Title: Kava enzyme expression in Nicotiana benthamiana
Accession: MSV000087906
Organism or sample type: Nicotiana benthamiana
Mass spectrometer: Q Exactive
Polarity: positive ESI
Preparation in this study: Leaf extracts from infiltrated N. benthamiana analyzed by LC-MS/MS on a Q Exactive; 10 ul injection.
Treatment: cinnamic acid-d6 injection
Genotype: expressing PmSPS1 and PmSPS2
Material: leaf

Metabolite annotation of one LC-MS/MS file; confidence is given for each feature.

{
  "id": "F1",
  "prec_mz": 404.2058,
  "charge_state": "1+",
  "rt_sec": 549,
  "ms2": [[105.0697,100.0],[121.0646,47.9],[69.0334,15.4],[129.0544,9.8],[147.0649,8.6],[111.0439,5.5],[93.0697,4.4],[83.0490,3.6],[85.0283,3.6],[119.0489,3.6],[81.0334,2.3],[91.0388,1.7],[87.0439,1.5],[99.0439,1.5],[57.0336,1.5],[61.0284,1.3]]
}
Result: Ion C22H30NO6+, likely [M+NH4]+ of C22H26O6; structure open. (p = 0.98).
Structure candidates for C22H26O6 [M+NH4]+, most likely first: 47% Cc1ccc(C2OC3COC(c4ccc(C)cc4)OC3C(C(O)CO)O2)cc1; 9% Cc1ccc(C2OCC(C(O)C(O)C3COC(c4ccc(C)cc4)O3)O2)cc1; 4% Cc1ccccc1C1OC2COC(c3ccccc3C)OC2C(C(O)CO)O1; 3% Cc1ccc(C2OCC(C3OC(c4ccc(C)cc4)OC3C(O)CO)O2)cc1; 37% none of these
Peaks: 147.0649 C6H11O4+; 129.0544 C6H9O3+; 121.0646 C8H9O+; 111.0439 C6H7O2+; 105.0697 C8H9+; 93.0697 C7H9+; 69.0334 C4H5O+

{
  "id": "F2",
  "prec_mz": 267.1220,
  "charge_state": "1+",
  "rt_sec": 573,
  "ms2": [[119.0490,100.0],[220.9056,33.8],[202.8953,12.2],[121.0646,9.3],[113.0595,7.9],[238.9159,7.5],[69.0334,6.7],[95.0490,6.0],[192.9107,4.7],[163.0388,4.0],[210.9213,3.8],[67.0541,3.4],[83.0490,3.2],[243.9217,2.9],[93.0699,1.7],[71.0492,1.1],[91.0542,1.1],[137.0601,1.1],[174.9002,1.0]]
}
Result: Ion C14H19O5+, likely [M+H]+ of C14H18O5; structure open. Likely class: Benzene and substituted derivatives. (p = 0.94).
Peaks: 121.0646 C8H9O+ (C6H10O4 lost); 119.0490 C8H7O+ (C6H12O4 lost); 113.0595 C6H9O2+ (C8H10O3 lost); 95.0490 C6H7O+ (C8H12O4 lost); 69.0334 C4H5O+ (C10H14O4 lost)

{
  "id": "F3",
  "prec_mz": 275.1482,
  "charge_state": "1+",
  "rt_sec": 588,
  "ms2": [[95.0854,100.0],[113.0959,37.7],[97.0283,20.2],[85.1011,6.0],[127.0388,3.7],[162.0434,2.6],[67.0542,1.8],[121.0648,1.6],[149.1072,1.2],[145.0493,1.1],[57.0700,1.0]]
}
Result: Ion formula C13H23O6+; adduct and structure open. (p = 0.99).
Peaks: 113.0959 C7H13O+ (C6H10O5 lost); 97.0283 C5H5O2+ (C8H18O4 lost); 95.0854 C7H11+ (C6H12O6 lost); 85.1011 C6H13+ (C7H10O6 lost)
